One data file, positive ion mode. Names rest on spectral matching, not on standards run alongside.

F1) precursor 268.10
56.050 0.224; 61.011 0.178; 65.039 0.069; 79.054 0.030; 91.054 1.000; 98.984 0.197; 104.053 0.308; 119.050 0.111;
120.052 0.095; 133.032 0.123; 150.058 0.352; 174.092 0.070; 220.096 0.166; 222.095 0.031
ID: [M+H]+ of C13H17NO3S; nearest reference CSCCC(NC(=O)Cc1ccccc1)C(=O)O, or a close isomer. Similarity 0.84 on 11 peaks. tR 4.0 min.
Assigned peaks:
222.095 = C12H16NOS+ loss of CH2O2
220.096 = C12H14NO3+ loss of CH4S
174.092 = C11H12NO+ loss of C2H6O2S
150.058 = C5H12NO2S+
133.032 = C5H9O2S+
104.053 = C4H10NS+
91.054 = C7H7+
61.011 = C2H5S+
56.050 = C3H6N+

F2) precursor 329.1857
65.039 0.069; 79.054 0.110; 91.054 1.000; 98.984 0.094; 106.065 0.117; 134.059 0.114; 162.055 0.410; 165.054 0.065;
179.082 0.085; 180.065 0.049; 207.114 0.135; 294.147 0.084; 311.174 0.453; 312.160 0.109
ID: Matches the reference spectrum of labetalol. Formula C19H24N2O3, ion [M+H]+, structure CC(CCc1ccccc1)NCC(O)c1ccc(O)c(C(N)=O)c1. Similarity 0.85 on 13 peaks. tR 4.4 min.
Assigned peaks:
312.160 = C19H22NO3+ loss of NH3
207.114 = C11H15N2O2+
180.065 = C9H10NO3+ (*CC(O)c1ccc(O)c(C(N)=O)c1)
179.082 = C9H11N2O2+
165.054 = C9H9O3+
162.055 = C9H8NO2+
134.059 = C8H8NO+
106.065 = C7H8N+
91.054 = C7H7+ benzyl/tropylium
65.039 = C5H5+

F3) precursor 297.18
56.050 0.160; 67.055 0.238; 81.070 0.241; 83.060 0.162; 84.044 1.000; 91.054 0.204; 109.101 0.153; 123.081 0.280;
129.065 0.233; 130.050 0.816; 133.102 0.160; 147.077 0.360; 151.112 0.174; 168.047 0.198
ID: Level 3: C15H24N2O4 | [M+H]+ | FA 10:2 amide of glutamine or isomer. Double-bond position and branching are not determined. tR 4.1 min.
Assigned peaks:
151.112 = C10H15O+
147.077 = C5H11N2O3+
133.102 = C10H13+
130.050 = C5H8NO3+
129.065 = C5H9N2O2+
123.081 = C8H11O+
109.101 = C8H13+
91.054 = C7H7+
84.044 = C4H6NO+
83.060 = C4H7N2+
81.070 = C6H9+
67.055 = C5H7+

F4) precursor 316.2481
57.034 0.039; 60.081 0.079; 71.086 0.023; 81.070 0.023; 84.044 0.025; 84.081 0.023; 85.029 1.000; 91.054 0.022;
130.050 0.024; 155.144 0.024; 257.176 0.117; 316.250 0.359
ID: [M+H]+ of CAR 10:0, C17H33NO4; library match, given at the level the spectrum supports. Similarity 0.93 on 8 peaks. tR 4.5 min.
Assigned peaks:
316.250 = C17H34NO4+ (precursor)
85.029 = C4H5O2+
81.070 = C6H9+
71.086 = C5H11+
60.081 = C3H10N+
57.034 = C3H5O+

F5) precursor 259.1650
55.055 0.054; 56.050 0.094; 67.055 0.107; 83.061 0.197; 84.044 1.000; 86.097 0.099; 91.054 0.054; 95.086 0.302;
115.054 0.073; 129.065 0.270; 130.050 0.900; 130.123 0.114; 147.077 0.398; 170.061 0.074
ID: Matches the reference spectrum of Gln-C7:0. Formula C12H22N2O4, ion [M+H]+, structure CCCCCCC(=O)NC(CCC(N)=O)C(=O)O. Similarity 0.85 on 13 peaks. tR 4.3 min.
Assigned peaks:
147.077 = C5H11N2O3+ (*NC(CCC(N)=O)C(=O)O)
130.123 = C7H16NO+ (*NC(=O)CCCCCC)
130.050 = C5H8NO3+ (*C(CCC(N)=O)C(=O)O)
129.065 = C5H9N2O2+
95.086 = C7H11+
84.044 = C4H6NO+
83.061 = C4H7N2+
56.050 = C3H6N+

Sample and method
Sample origin: Homo sapiens
Acquired on: Q Exactive
Clinical group: resistant hypertension patients
Material: urine
Method: pHILIC, Q Exactive, positive mode MS/MS
Smoking: NonSmoker
Extract: chloroform/methanol/water (1:3:1)
Dataset: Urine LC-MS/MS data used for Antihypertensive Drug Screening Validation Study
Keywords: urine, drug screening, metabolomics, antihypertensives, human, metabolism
